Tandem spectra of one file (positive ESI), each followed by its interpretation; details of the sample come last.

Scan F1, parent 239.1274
> 30 %: m/z 178.0615 [C10H10O3+•], 193.0858 [C11H13O3+]
5–30 %: m/z 105.0680, 123.0799, 135.0798 [C9H11O+], 150.0667 [C9H10O2+•], 160.0505, 162.0688, 163.0749 [C10H11O2+], 194.0889
≤ 5 %: m/z 177.0540 [C10H9O3+]
Result: Likely formula C13H18O4 ([M+H]+, ion C13H19O4+). Confidence 0.99. Retention 4.1 min.

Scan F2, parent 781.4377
> 30 %: m/z 205.0705 [C8H13O6+], 253.1954 [C19H25+], 763.4251 [C41H63O13+]
5–30 %: m/z 71.0486 [C4H7O+], 85.0264, 85.0641 [C5H9O+], 103.0362, 123.0414, 127.0404, 129.0536 [C6H9O3+], 133.1004 [C10H13+], 145.0490 [C6H9O4+], 147.0647 [C6H11O4+], 147.1175, 157.0999 [C12H13+], 169.0496 [C8H9O4+], 187.0590 [C8H11O5+], 189.0755 [C8H13O5+], 193.0856 [C11H13O3+], 237.0761, 254.1986, 255.0867, 271.2049 [C19H27O+], 277.0668, 315.1062 [C14H19O8+], 395.2942 [C27H39O2+], 413.3116, 485.0847, 487.1007, 621.3247 [C33H49O11+], 622.3307 [C33H50O11+•], 635.3817, 706.3943, 764.4305, 765.4292, 781.4378 [C41H65O14+ precursor]
Result: Likely formula C41H64O14 ([M+H]+, ion C41H65O14+). Likely class: Steroids and steroid derivatives. Confidence 0.93. Retention 4.2 min.

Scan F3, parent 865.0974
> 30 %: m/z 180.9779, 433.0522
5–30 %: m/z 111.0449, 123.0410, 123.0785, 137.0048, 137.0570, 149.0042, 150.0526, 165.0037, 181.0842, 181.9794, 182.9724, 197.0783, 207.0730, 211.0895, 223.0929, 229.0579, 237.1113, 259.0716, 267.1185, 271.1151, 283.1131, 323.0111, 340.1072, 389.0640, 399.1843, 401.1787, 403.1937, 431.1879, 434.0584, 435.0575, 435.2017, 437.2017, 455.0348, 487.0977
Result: No confident match or formula. Retention 4.2 min.

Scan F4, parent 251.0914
> 30 %: m/z 189.0543 [C11H9O3+], 190.0618 [C11H10O3+•], 218.0572 [C12H10O4+•]
5–30 %: m/z 147.0442 [C9H7O2+], 161.0595 [C10H9O2+], 162.0645, 191.0650, 193.0484 [C10H9O4+], 219.0620, 221.0450, 236.0670 [C12H12O5+•], 251.0914 [C13H15O5+ precursor]
≤ 5 %: m/z 206.0580, 207.0651 [C11H11O4+]
Result: Likely formula C13H14O5 ([M+H]+, ion C13H15O5+). Confidence 0.81. Retention 4.3 min.
Ranked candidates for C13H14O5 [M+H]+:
  5,6,7-trimethoxy-2-methylchromen-4-one, COc1cc2oc(C)cc(=O)c2c(OC)c1OC (7%)
  5,6,7-trimethoxy-4-methylchromen-2-one, COc1cc2oc(=O)cc(C)c2c(OC)c1OC (7%)
  5,6,8-trimethoxy-3-methyl -isocoumarin, COc1cc(OC)c2c(=O)oc(C)cc2c1OC (4%)
  1H-2-Benzopyran-1-one, 6,7,8-trimethoxy-3-methyl-, COc1cc2cc(C)oc(=O)c2c(OC)c1OC (4%)
  6,7,8-trimethoxy-2-methylchromen-4-one, COc1cc2c(=O)cc(C)oc2c(OC)c1OC (3%)
  something else (75%)

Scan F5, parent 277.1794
> 30 %: m/z 107.0851 [C8H11+], 149.0950 [C10H13O+], 237.0768
5–30 %: m/z 79.0532 [C6H7+], 91.0530 [C7H7+], 93.0688 [C7H9+], 95.0851 [C7H11+], 105.0695 [C8H9+], 108.0885, 109.0647 [C7H9O+], 119.0860 [C9H11+], 121.0640 [C8H9O+], 121.1004 [C9H13+], 123.0822, 129.0670, 131.0845 [C10H11+], 133.1020, 137.0968, 143.0858 [C11H11+], 145.0996, 157.0997 [C12H13+], 158.1057, 159.0799 [C11H11O+], 159.1159 [C12H15+], 171.1167 [C13H15+], 191.0698 [C11H11O3+], 213.1666, 217.1204, 220.0718, 222.0517, 223.1513, 230.0963, 231.1001, 241.1597, 259.1641
≤ 5 %: m/z 219.0594
Result: Ion formula C17H25O3+; adduct and structure open. Confidence 1.00. Retention 4.3 min.
Ranked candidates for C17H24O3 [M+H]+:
  C=C1CCC=C(C)C(=O)C(OC(C)=O)C2C1CC2(C)C (14%)
  C=C1CCC2(OC2(C)C)C(OC(C)=O)C2C(C)=CCC12 (4%)
  something else (82%)

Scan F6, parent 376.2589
> 30 %: m/z 376.2598 [C21H34N3O3+ precursor]
5–30 %: m/z 209.1283 [C11H17N2O2+], 218.1282 [C12H16N3O+], 275.1749 [C16H23N2O2+], 292.2021, 293.1876 [C19H23N3+•], 302.1858 [C17H24N3O2+], 303.1890
≤ 5 %: m/z 125.0697 [C6H9N2O+], 126.0541 [C6H8NO2+], 208.1435 [C11H18N3O+], 210.1291, 219.1138, 274.1903 [C16H24N3O+], 276.1768, 294.1885, 358.2495
Result: Ion formula C21H34N3O3+; adduct and structure open. Likely class: Benzene and substituted derivatives. Confidence 0.94. Retention 4.4 min.

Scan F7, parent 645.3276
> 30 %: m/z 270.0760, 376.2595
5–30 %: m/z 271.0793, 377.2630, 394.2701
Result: No annotation. Retention 4.4 min.

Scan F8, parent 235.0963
> 30 %: m/z 220.0727 [C12H12O4+•], 235.0964 [C13H15O4+ precursor]
5–30 %: m/z 181.0480 [C9H9O4+], 191.0699 [C11H11O3+], 192.0775 [C11H12O3+•], 219.0648 [C12H11O4+], 221.0761
≤ 5 %: m/z 202.0625
Result: Likely formula C13H14O4 ([M+H]+, ion C13H15O4+). Confidence 0.97. Retention 4.7 min.

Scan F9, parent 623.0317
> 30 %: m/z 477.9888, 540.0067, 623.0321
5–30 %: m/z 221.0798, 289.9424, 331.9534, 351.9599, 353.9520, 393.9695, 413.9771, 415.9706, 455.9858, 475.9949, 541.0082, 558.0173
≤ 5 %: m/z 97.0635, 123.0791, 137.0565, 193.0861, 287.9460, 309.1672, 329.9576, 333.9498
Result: Not annotated. Retention 4.7 min.

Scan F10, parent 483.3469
> 30 %: m/z 145.1007 [C11H13+], 163.1111 [C11H15O+]
5–30 %: m/z 107.0848 [C8H11+], 119.0855 [C9H11+], 121.0636 [C8H9O+], 121.1001 [C9H13+], 135.1166 [C10H15+], 137.0954 [C9H13O+], 149.1328 [C11H17+], 159.1170 [C12H15+], 164.1145, 171.1152 [C13H15+], 177.1278 [C12H17O+], 179.1418 [C12H19O+], 185.1318 [C14H17+], 231.1727 [C16H23O+], 239.1802, 241.1948 [C18H25+], 257.1897 [C18H25O+], 259.2061, 285.2224, 287.2016, 288.2039, 465.3359 [C31H45O3+]
≤ 5 %: m/z 107.0481 [C7H7O+], 123.1158 [C9H15+], 146.1037, 258.1952
Result: Ion formula C31H47O4+; adduct and structure open. Confidence 1.00. Retention 4.8 min.

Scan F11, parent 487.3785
> 30 %: m/z 257.1897 [C18H25O+], 287.2002 [C19H27O2+]
5–30 %: m/z 95.0849 [C7H11+], 107.0852 [C8H11+], 109.1020, 111.0793 [C7H11O+], 121.1001 [C9H13+], 123.0406, 123.0798, 123.1168 [C9H15+], 135.1167 [C10H15+], 137.1320 [C10H17+], 145.1015 [C11H13+], 147.1156 [C11H15+], 159.1169 [C12H15+], 167.1417 [C11H19O+], 171.1145, 173.1296, 181.1584 [C12H21O+], 183.1183, 185.1326 [C14H17+], 199.1480 [C15H19+], 209.0779, 217.1597, 231.1754, 239.1794 [C18H23+], 241.1924, 243.1779, 258.1943, 259.2027, 288.2065, 421.3455 [C30H45O+], 439.3597, 451.3566 [C31H47O2+], 469.3662 [C31H49O3+]
≤ 5 %: m/z 470.3668
Result: Ion formula C31H51O4+; adduct and structure open. Confidence 0.91. Retention 5.3 min.

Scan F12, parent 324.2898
> 30 %: m/z 81.0699 [C6H9+], 95.0851 [C7H11+], 109.1003 [C8H13+], 306.2784 [C20H36NO+]
5–30 %: m/z 62.0601 [C2H8NO+], 67.0542 [C5H7+], 69.0686, 79.0548 [C6H7+], 83.0862 [C6H11+], 91.0537 [C7H7+], 93.0692 [C7H9+], 96.0893, 97.0644 [C6H9O+], 97.1019, 98.0609, 105.0695 [C8H9+], 107.0861 [C8H11+], 109.0650 [C7H9O+], 111.0796 [C7H11O+], 119.0847 [C9H11+], 121.1007 [C9H13+], 123.0805, 123.1159 [C9H15+], 133.1012 [C10H13+], 135.1147, 137.0952 [C9H13O+], 137.1311 [C10H17+], 145.1020, 147.1160 [C11H15+], 149.1327 [C11H17+], 161.1319 [C12H17+], 163.1476 [C12H19+], 175.1480 [C13H19+], 307.2665, 324.2925
≤ 5 %: m/z 208.1705
Result: Ion formula C20H38NO2+; adduct and structure open. Confidence 1.00. Retention 5.5 min.

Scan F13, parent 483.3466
> 30 %: m/z 163.1113 [C11H15O+], 177.1270 [C12H17O+], 257.1900 [C18H25O+], 287.2008 [C19H27O2+]
5–30 %: m/z 95.0870, 119.0839, 121.0622, 121.0999 [C9H13+], 122.0974, 123.0420, 123.0805, 124.0830, 133.1021, 135.1158 [C10H15+], 137.0567, 137.0965 [C9H13O+], 137.1317 [C10H17+], 145.1009 [C11H13+], 151.1120 [C10H15O+], 157.0983, 159.1198, 171.1176, 173.1318 [C13H17+], 181.0875, 185.1320 [C14H17+], 199.1478 [C15H19+], 209.0772, 231.1790, 232.1787, 237.1090, 239.0890, 239.1777 [C18H23+], 258.1956, 297.2221, 435.3247 [C30H43O2+], 465.3355 [C31H45O3+]
Result: Ion formula C31H47O4+; adduct and structure open. Confidence 1.00. Retention 5.6 min.

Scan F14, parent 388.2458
> 30 %: m/z 276.1207 [C13H19NNaO4+], 388.2464 [C21H35NNaO4+ precursor]
5–30 %: m/z 81.0708, 99.0447 [C5H7O2+], 109.0630 [C5H10NaO+], 109.1014 [C8H13+], 111.0403, 121.1003 [C9H13+], 123.0382, 123.0806, 125.0579, 134.0947, 139.0741 [C8H11O2+], 148.1142, 149.0215, 149.0948 [C10H13O+], 159.1151, 165.0914 [C10H13O2+], 167.1104, 173.0955 [C12H13O+], 176.1076, 183.0647 [C9H11O4+], 194.1187, 195.1034 [C14H13N+•], 212.1265 [C11H18NO3+], 216.1003, 255.1223, 328.2220, 333.2791
≤ 5 %: m/z 111.0786 [C5H12NaO+], 127.0757 [C7H11O2+], 135.1167 [C10H15+], 151.0742 [C9H11O2+], 277.1206, 329.2249, 386.2779
Result: Ion formula C21H35NNaO4+; adduct and structure open. Another ion of the same compound would help confirm this. Confidence 0.95. Retention 5.8 min.

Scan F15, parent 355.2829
> 30 %: m/z 109.1001 [C8H13+], 121.1014 [C9H13+], 355.2821 [C21H39O4+ precursor]
5–30 %: m/z 79.0535 [C6H7+], 81.0699 [C6H9+], 85.0663, 93.0682, 95.0842 [C7H11+], 96.0886, 97.0671, 99.0794 [C6H11O+], 105.0691 [C8H9+], 107.0864, 111.0444 [C6H7O2+], 111.0788, 119.0848 [C9H11+], 123.0400, 123.0790, 123.1154, 125.0939, 133.0999 [C10H13+], 137.0931, 137.1320 [C10H17+], 139.0742 [C8H11O2+], 147.1178, 149.1313 [C11H17+], 153.0556, 161.1319 [C12H17+], 163.1472 [C12H19+], 165.1622 [C12H21+], 175.1514, 177.1607, 179.1030, 209.0782, 245.2261 [C18H29+], 263.2368 [C18H31O+]
Result: Likely formula C21H38O4 ([M+H]+, ion C21H39O4+). Likely class: Fatty Acyls. Confidence 0.94. Retention 5.8 min.

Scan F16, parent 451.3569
> 30 %: m/z 229.1583 [C16H21O+], 271.2052 [C19H27O+]
5–30 %: m/z 81.0695 [C6H9+], 95.0488 [C6H7O+], 95.0851 [C7H11+], 109.0641 [C7H9O+], 109.1003 [C8H13+], 119.0845 [C9H11+], 121.1008 [C9H13+], 123.0796, 123.1159 [C9H15+], 133.1012 [C10H13+], 135.1159 [C10H15+], 137.1319 [C10H17+], 145.1006 [C11H13+], 147.1156 [C11H15+], 151.1099, 159.1160 [C12H15+], 161.1308, 165.1273 [C11H17O+], 167.1429 [C11H19O+], 171.1167 [C13H15+], 173.1322 [C13H17+], 179.1419 [C12H19O+], 185.1325 [C14H17+], 187.1475 [C14H19+], 211.1468 [C16H19+], 213.1636 [C16H21+], 215.1434, 227.1793 [C17H23+], 245.1904, 253.1949 [C19H25+], 272.2091, 433.3466 [C31H45O+], 435.3623, 451.3569 [C31H47O2+ precursor]
Result: Level 4: C31H47O2+. Retention 6.0 min.

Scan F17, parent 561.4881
> 30 %: m/z 83.0856 [C6H11+], 95.0852 [C7H11+], 97.1010 [C7H13+], 109.1016 [C8H13+], 121.0997, 123.0403, 123.0793, 123.1157 [C9H15+], 125.1312 [C9H17+], 133.1000 [C10H13+], 135.1159 [C10H15+], 137.0964 [C9H13O+], 137.1312 [C10H17+], 147.1161 [C11H15+], 149.1314 [C11H17+], 151.1105 [C10H15O+], 151.1479 [C11H19+], 161.1324 [C12H17+], 163.1467 [C12H19+], 165.1265 [C11H17O+], 175.1464, 179.1429 [C12H19O+], 181.0839, 245.2265 [C18H29+], 263.2369 [C18H31O+], 561.4891 [C36H65O4+ precursor]
5–30 %: m/z 81.0703 [C6H9+], 111.1158 [C8H15+], 119.0833, 181.1597, 197.0775, 246.2295, 255.1188, 264.2390, 543.4783, 559.3889
Result: Ion formula C36H65O4+; adduct and structure open. Confidence 0.99. Retention 6.1 min.

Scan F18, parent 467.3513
> 30 %: m/z 133.1003 [C10H13+], 135.1159 [C10H15+], 137.0954 [C9H13O+], 163.1118 [C11H15O+], 229.1587 [C16H21O+], 271.2055 [C19H27O+]
5–30 %: m/z 81.0688 [C6H9+], 107.0853 [C8H11+], 109.1003 [C8H13+], 119.0846 [C9H11+], 121.0631, 121.1000 [C9H13+], 123.0416, 123.0800, 123.1148, 137.0582 [C8H9O2+], 139.1113 [C9H15O+], 145.1024, 147.1155 [C11H15+], 149.1308, 151.1111 [C10H15O+], 159.1167 [C12H15+], 161.1324 [C12H17+], 164.1159, 171.1135, 173.1321 [C13H17+], 177.1263 [C12H17O+], 185.1313 [C14H17+], 187.1489, 211.1484, 230.1655 [C16H22O+•], 245.1916, 253.1954 [C19H25+], 272.2116, 311.2348 [C22H31O+], 449.3397 [C31H45O2+]
Result: The ion is best explained as C31H47O3+. Retention 6.2 min.

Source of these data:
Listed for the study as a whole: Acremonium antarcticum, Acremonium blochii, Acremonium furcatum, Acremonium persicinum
Instrument: impact HD
Preparation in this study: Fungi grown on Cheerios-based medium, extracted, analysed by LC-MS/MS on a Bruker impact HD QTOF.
Method: LC-MS/MS, Bruker impact HD
Medium: Cheerios-based medium
Project: Metabolomic fungi samples grown on a Cheerios-based medium
Keywords: Metabolomic, fungi, Microbes, Cheerios
MassIVE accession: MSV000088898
